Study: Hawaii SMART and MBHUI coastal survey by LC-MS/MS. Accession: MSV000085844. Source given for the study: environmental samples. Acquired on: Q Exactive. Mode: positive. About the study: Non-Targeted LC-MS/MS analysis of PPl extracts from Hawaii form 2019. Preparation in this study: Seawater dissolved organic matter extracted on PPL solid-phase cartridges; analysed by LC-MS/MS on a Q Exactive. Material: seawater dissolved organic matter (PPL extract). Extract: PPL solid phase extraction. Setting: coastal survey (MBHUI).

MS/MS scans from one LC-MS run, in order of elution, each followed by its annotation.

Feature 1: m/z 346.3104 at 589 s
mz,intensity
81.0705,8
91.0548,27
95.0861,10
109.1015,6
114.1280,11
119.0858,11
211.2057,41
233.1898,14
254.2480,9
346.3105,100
The ion is C23H40NO+.
Chance of each structure for C23H40NO [M]+: CCCCCCCCCC(=O)CCCC[N+](C)(C)Cc1ccccc1 (in silico), p=0.12; none of these, p=0.88
Peak assignments: m/z 346.3105 precursor; m/z 254.2480 C16H32NO+ (loss of C7H8); m/z 233.1898 C16H25O+; m/z 211.2057 C14H27O+; m/z 119.0858 C9H11+; m/z 114.1280 C7H16N+; m/z 109.1015 C8H13+; m/z 95.0861 C7H11+; m/z 91.0548 C7H7+; m/z 81.0705 C6H9+

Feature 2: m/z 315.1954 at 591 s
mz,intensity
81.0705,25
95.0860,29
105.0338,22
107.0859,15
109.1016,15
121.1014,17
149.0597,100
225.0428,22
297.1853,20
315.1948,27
The ion is C20H27O3+.
Peak assignments: m/z 315.1948 precursor; m/z 297.1853 C20H25O2+ (loss of H2O); m/z 149.0597 C9H9O2+; m/z 121.1014 C9H13+; m/z 109.1016 C8H13+; m/z 107.0859 C8H11+; m/z 105.0338 C7H5O+; m/z 95.0860 C7H11+; m/z 81.0705 C6H9+

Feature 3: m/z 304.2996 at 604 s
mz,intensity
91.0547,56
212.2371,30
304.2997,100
The ion is C21H38N+. Likely class: Benzene and substituted derivatives.
Peak assignments: m/z 304.2997 precursor; m/z 212.2371 C14H30N+ (loss of C7H8); m/z 91.0547 C7H7+

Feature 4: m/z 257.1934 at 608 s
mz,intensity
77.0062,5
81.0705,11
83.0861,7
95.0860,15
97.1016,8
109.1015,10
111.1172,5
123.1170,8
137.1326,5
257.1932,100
The ion is C15H29OS+.
Peak assignments: m/z 257.1932 precursor; m/z 137.1326 C10H17+; m/z 123.1170 C9H15+; m/z 111.1172 C8H15+; m/z 109.1015 C8H13+; m/z 97.1016 C7H13+; m/z 95.0860 C7H11+; m/z 83.0861 C6H11+; m/z 81.0705 C6H9+; m/z 77.0062 C2H5OS+

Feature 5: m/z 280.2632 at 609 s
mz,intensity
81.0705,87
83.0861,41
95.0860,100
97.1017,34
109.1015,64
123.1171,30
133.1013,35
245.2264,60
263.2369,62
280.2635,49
The ion is C18H34NO+. Likely class: Fatty Acyls.
Peak assignments: m/z 280.2635 precursor; m/z 263.2369 C18H31O+ (loss of NH3); m/z 245.2264 C18H29+ (loss of H2O + NH3); m/z 133.1013 C10H13+; m/z 123.1171 C9H15+; m/z 109.1015 C8H13+; m/z 97.1017 C7H13+; m/z 95.0860 C7H11+; m/z 83.0861 C6H11+; m/z 81.0705 C6H9+

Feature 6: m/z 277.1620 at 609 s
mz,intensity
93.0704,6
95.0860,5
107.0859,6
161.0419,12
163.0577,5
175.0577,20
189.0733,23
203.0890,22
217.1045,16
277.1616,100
The ion is C17H25OS+.
Peak assignments: m/z 277.1616 precursor; m/z 217.1045 C14H17S+ (loss of C3H8O); m/z 203.0890 C13H15S+ (loss of C4H10O); m/z 189.0733 C12H13S+ (loss of C5H12O); m/z 175.0577 C11H11S+; m/z 163.0577 C10H11S+; m/z 161.0419 C10H9S+; m/z 107.0859 C8H11+; m/z 95.0860 C7H11+; m/z 93.0704 C7H9+

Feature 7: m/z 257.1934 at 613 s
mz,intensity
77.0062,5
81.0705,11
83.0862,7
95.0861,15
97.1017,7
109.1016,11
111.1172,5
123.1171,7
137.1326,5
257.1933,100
The ion is C15H29OS+.
Peak assignments: m/z 257.1933 precursor; m/z 137.1326 C10H17+; m/z 123.1171 C9H15+; m/z 111.1172 C8H15+; m/z 109.1016 C8H13+; m/z 97.1017 C7H13+; m/z 95.0861 C7H11+; m/z 83.0862 C6H11+; m/z 81.0705 C6H9+; m/z 77.0062 C2H5OS+

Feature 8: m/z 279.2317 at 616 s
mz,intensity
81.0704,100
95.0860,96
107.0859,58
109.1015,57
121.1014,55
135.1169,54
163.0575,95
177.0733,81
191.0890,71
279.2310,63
The ion is C18H31O2+.
Peak assignments: m/z 279.2310 precursor; m/z 135.1169 C10H15+; m/z 121.1014 C9H13+; m/z 109.1015 C8H13+; m/z 107.0859 C8H11+; m/z 95.0860 C7H11+; m/z 81.0704 C6H9+

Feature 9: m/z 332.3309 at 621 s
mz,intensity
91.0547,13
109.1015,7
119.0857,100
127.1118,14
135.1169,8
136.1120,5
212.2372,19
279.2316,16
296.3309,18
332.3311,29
The ion is C23H42N+. Likely class: Benzene and substituted derivatives.
Peak assignments: m/z 332.3311 precursor; m/z 212.2372 C14H30N+; m/z 136.1120 C9H14N+; m/z 135.1169 C10H15+; m/z 119.0857 C9H11+; m/z 109.1015 C8H13+; m/z 91.0547 C7H7+

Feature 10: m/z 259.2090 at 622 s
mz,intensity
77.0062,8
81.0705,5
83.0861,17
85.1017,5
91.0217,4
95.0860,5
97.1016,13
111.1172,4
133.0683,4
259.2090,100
Likely formula C15H30OS ([M+H]+, ion C15H31OS+).
Peak assignments: m/z 259.2090 precursor; m/z 133.0683 C6H13OS+; m/z 111.1172 C8H15+; m/z 97.1016 C7H13+; m/z 95.0860 C7H11+; m/z 91.0217 C3H7OS+; m/z 85.1017 C6H13+; m/z 83.0861 C6H11+; m/z 81.0705 C6H9+; m/z 77.0062 C2H5OS+

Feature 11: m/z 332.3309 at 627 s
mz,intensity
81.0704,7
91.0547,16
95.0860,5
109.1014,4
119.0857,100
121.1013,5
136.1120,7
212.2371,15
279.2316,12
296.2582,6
The ion is C23H42N+.
Peak assignments: m/z 212.2371 C14H30N+; m/z 136.1120 C9H14N+; m/z 121.1013 C9H13+; m/z 119.0857 C9H11+; m/z 109.1014 C8H13+; m/z 95.0860 C7H11+; m/z 91.0547 C7H7+; m/z 81.0704 C6H9+

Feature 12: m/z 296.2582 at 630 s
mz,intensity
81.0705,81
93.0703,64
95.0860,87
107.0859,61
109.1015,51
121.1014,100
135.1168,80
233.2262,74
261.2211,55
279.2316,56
The ion is C18H34NO2+.
Peak assignments: m/z 233.2262 C17H29+ (loss of CH5NO2); m/z 135.1168 C10H15+; m/z 121.1014 C9H13+; m/z 109.1015 C8H13+; m/z 107.0859 C8H11+; m/z 95.0860 C7H11+; m/z 93.0703 C7H9+; m/z 81.0705 C6H9+

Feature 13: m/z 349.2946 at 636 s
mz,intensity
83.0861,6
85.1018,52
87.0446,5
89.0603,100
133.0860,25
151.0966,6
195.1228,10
The ion is C19H41O5+. Likely class: Organooxygen compounds.
Peak assignments: m/z 195.1228 C8H19O5+; m/z 151.0966 C6H15O4+; m/z 87.0446 C4H7O2+; m/z 85.1018 C6H13+; m/z 83.0861 C6H11+

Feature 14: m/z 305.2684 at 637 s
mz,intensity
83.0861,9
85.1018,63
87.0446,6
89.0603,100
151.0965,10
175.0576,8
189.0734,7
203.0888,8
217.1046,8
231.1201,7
Likely formula C17H36O4 ([M+H]+, ion C17H37O4+).
Chance of each structure for C17H36O4 [M+H]+: CCCCCCCCCCOCCOCCOCC(C)O (in silico), p=0.17; CCCCCCCCCCOCCOCCOCCCO (in silico), p=0.03; none of these, p=0.80
Peak assignments: m/z 151.0965 C6H15O4+; m/z 87.0446 C4H7O2+; m/z 85.1018 C6H13+; m/z 83.0861 C6H11+

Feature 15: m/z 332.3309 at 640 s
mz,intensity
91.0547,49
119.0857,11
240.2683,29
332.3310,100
Benzyl-dimethyl-tetradecylammonium, CCCCCCCCCCCCCC[N+](C)(C)Cc1ccccc1 or a close isomer (C23H42N, [M]+). Likely class: Benzene and substituted derivatives.
Chance of each structure for C23H42N [M]+: Benzyl-dimethyl-tetradecylammonium, CCCCCCCCCCCCCC[N+](C)(C)Cc1ccccc1, p=0.98; none of these, p=0.02
Peak assignments: m/z 332.3310 precursor; m/z 119.0857 C9H11+; m/z 91.0547 C7H7+

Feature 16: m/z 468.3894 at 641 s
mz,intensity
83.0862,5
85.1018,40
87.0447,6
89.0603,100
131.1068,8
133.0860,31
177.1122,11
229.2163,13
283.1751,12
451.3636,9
Likely formula C24H50O7 ([M+NH4]+, ion C24H54NO7+). Likely class: Organooxygen compounds.
Peak assignments: m/z 451.3636 C24H51O7+ (loss of NH3); m/z 283.1751 C12H27O7+; m/z 229.2163 C14H29O2+; m/z 131.1068 C7H15O2+; m/z 87.0447 C4H7O2+; m/z 85.1018 C6H13+; m/z 83.0862 C6H11+

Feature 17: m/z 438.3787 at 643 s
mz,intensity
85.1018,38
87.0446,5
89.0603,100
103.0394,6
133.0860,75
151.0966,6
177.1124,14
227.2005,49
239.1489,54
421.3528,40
Likely formula C23H48O6 ([M+NH4]+, ion C23H52NO6+). Likely class: Organooxygen compounds.
Chance of each structure for C23H48O6 [M+NH4]+: 2-[2-[2-[2-(2-tridecoxyethoxy)ethoxy]ethoxy]ethoxy]ethanol, CCCCCCCCCCCCCOCCOCCOCCOCCOCCO, p=0.45; none of these, p=0.55
Peak assignments: m/z 421.3528 C23H49O6+ (loss of NH3); m/z 239.1489 C10H23O6+; m/z 227.2005 C14H27O2+; m/z 151.0966 C6H15O4+; m/z 103.0394 C4H7O3+; m/z 87.0446 C4H7O2+; m/z 85.1018 C6H13+

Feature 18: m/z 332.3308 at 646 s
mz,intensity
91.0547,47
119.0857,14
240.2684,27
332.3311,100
Benzyl-dimethyl-tetradecylammonium, CCCCCCCCCCCCCC[N+](C)(C)Cc1ccccc1 or a close isomer (C23H42N, [M]+). Likely class: Benzene and substituted derivatives.
Chance of each structure for C23H42N [M]+: Benzyl-dimethyl-tetradecylammonium, CCCCCCCCCCCCCC[N+](C)(C)Cc1ccccc1, p=0.97; none of these, p=0.03
Peak assignments: m/z 332.3311 precursor; m/z 240.2684 C16H34N+ (loss of C7H8); m/z 119.0857 C9H11+; m/z 91.0547 C7H7+

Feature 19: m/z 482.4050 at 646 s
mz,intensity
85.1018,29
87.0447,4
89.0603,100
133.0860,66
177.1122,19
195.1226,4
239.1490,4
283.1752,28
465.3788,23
Likely formula C25H52O7 ([M+NH4]+, ion C25H56NO7+).
Chance of each structure for C25H52O7 [M+NH4]+: CCCCCCCCCCCCCOCCOCCOCCOCCOCCOCCO, p=0.30; CC(C)CCCCCCCCCCOCCOCCOCCOCCOCCOCCO, p=0.09; none of these, p=0.61
Peak assignments: m/z 465.3788 C25H53O7+ (loss of NH3); m/z 283.1752 C12H27O7+; m/z 239.1490 C10H23O6+; m/z 195.1226 C8H19O5+; m/z 87.0447 C4H7O2+; m/z 85.1018 C6H13+

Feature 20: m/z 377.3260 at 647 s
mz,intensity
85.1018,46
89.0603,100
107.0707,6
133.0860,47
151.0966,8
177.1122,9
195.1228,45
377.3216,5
The ion is C21H45O5+.
Peak assignments: m/z 195.1228 C8H19O5+; m/z 151.0966 C6H15O4+; m/z 107.0707 C4H11O3+; m/z 85.1018 C6H13+

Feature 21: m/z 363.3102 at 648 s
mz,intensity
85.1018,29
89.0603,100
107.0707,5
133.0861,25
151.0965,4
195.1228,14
The ion is C20H43O5+.
Peak assignments: m/z 195.1228 C8H19O5+; m/z 151.0965 C6H15O4+; m/z 107.0707 C4H11O3+; m/z 85.1018 C6H13+

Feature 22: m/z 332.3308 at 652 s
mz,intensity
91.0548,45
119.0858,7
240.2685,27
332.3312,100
Benzyl-dimethyl-tetradecylammonium, CCCCCCCCCCCCCC[N+](C)(C)Cc1ccccc1 or a close isomer (C23H42N, [M]+). Likely class: Benzene and substituted derivatives.
Chance of each structure for C23H42N [M]+: Benzyl-dimethyl-tetradecylammonium, CCCCCCCCCCCCCC[N+](C)(C)Cc1ccccc1, p=0.98; none of these, p=0.02
Peak assignments: m/z 332.3312 precursor; m/z 240.2685 C16H34N+ (loss of C7H8); m/z 119.0858 C9H11+; m/z 91.0548 C7H7+

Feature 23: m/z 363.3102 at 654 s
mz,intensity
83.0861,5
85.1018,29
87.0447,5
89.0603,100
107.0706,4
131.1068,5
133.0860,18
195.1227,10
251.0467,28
The ion is C20H43O5+. Likely class: Organooxygen compounds.
Peak assignments: m/z 195.1227 C8H19O5+; m/z 131.1068 C7H15O2+; m/z 107.0706 C4H11O3+; m/z 87.0447 C4H7O2+; m/z 85.1018 C6H13+; m/z 83.0861 C6H11+

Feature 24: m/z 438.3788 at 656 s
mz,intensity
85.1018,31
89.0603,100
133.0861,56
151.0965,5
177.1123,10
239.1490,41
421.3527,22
Likely formula C23H48O6 ([M+NH4]+, ion C23H52NO6+). Likely class: Organooxygen compounds.
Chance of each structure for C23H48O6 [M+NH4]+: 2-[2-[2-[2-(2-tridecoxyethoxy)ethoxy]ethoxy]ethoxy]ethanol, CCCCCCCCCCCCCOCCOCCOCCOCCOCCO, p=0.30; none of these, p=0.70
Peak assignments: m/z 421.3527 C23H49O6+ (loss of NH3); m/z 239.1490 C10H23O6+; m/z 151.0965 C6H15O4+; m/z 85.1018 C6H13+

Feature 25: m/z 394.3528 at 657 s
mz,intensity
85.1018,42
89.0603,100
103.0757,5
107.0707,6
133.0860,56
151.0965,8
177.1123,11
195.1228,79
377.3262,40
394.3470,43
Likely formula C21H44O5 ([M+NH4]+, ion C21H48NO5+). Likely class: Organooxygen compounds.
Chance of each structure for C21H44O5 [M+NH4]+: 2-[2-[2-(2-tridecoxyethoxy)ethoxy]ethoxy]ethanol, CCCCCCCCCCCCCOCCOCCOCCOCCO, p=0.39; 2-[2-[2-[2-(11-methyldodecoxy)ethoxy]ethoxy]ethoxy]ethanol, CC(C)CCCCCCCCCCOCCOCCOCCOCCO, p=0.11; CCCCCCCCCC(C)CCOCCOCCOCCOCCO (in silico), p=0.03; none of these, p=0.47
Peak assignments: m/z 377.3262 C21H45O5+ (loss of NH3); m/z 195.1228 C8H19O5+; m/z 151.0965 C6H15O4+; m/z 107.0707 C4H11O3+; m/z 103.0757 C5H11O2+; m/z 85.1018 C6H13+

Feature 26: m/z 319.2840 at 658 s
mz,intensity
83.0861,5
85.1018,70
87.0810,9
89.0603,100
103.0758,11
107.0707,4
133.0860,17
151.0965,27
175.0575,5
Likely formula C18H38O4 ([M+H]+, ion C18H39O4+). Likely class: Organooxygen compounds.
Chance of each structure for C18H38O4 [M+H]+: Triethylene Glycol Monododecyl Ether, CCCCCCCCCCCCOCCOCCOCCO, p=0.18; 2-[2-[2-(3-methylundecoxy)ethoxy]ethoxy]ethanol, CCCCCCCCC(C)CCOCCOCCOCCO, p=0.04; none of these, p=0.78
Peak assignments: m/z 151.0965 C6H15O4+; m/z 107.0707 C4H11O3+; m/z 103.0758 C5H11O2+; m/z 87.0810 C5H11O+; m/z 85.1018 C6H13+; m/z 83.0861 C6H11+

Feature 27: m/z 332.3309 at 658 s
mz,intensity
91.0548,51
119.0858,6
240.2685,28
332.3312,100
Benzyl-dimethyl-tetradecylammonium, CCCCCCCCCCCCCC[N+](C)(C)Cc1ccccc1 or a close isomer (C23H42N, [M]+). Likely class: Benzene and substituted derivatives.
Chance of each structure for C23H42N [M]+: Benzyl-dimethyl-tetradecylammonium, CCCCCCCCCCCCCC[N+](C)(C)Cc1ccccc1, p=0.98; none of these, p=0.02
Peak assignments: m/z 332.3312 precursor; m/z 240.2685 C16H34N+ (loss of C7H8); m/z 119.0858 C9H11+; m/z 91.0548 C7H7+

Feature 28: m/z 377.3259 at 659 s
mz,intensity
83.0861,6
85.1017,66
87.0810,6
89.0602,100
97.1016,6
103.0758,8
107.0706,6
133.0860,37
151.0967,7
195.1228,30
The ion is C21H45O5+.
Peak assignments: m/z 195.1228 C8H19O5+; m/z 151.0967 C6H15O4+; m/z 107.0706 C4H11O3+; m/z 103.0758 C5H11O2+; m/z 97.1016 C7H13+; m/z 87.0810 C5H11O+; m/z 85.1017 C6H13+; m/z 83.0861 C6H11+

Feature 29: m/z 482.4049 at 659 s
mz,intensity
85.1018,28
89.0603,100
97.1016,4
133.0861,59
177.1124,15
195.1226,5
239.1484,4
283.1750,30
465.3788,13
Likely formula C25H52O7 ([M+NH4]+, ion C25H56NO7+).
Chance of each structure for C25H52O7 [M+NH4]+: CCCCCCCCCCCCCOCCOCCOCCOCCOCCOCCO, p=0.30; CC(C)CCCCCCCCCCOCCOCCOCCOCCOCCOCCO, p=0.09; none of these, p=0.61
Peak assignments: m/z 465.3788 C25H53O7+ (loss of NH3); m/z 195.1226 C8H19O5+; m/z 97.1016 C7H13+; m/z 85.1018 C6H13+

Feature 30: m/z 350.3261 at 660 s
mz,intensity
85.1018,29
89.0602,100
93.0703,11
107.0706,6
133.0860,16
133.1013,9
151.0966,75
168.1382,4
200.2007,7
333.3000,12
Likely formula C19H40O4 ([M+NH4]+, ion C19H44NO4+).
Chance of each structure for C19H40O4 [M+NH4]+: 2-[2-(2-tridecoxyethoxy)ethoxy]ethanol, CCCCCCCCCCCCCOCCOCCOCCO, p=0.46; 2-[2-[2-(11-methyldodecoxy)ethoxy]ethoxy]ethanol, CC(C)CCCCCCCCCCOCCOCCOCCO, p=0.05; CCCCCCCCCCCCOCCCOCCOCCO (in silico), p=0.03; none of these, p=0.46
Peak assignments: m/z 333.3000 C19H41O4+ (loss of NH3); m/z 168.1382 C10H18NO+; m/z 151.0966 C6H15O4+; m/z 133.1013 C10H13+; m/z 107.0706 C4H11O3+; m/z 93.0703 C7H9+; m/z 85.1018 C6H13+
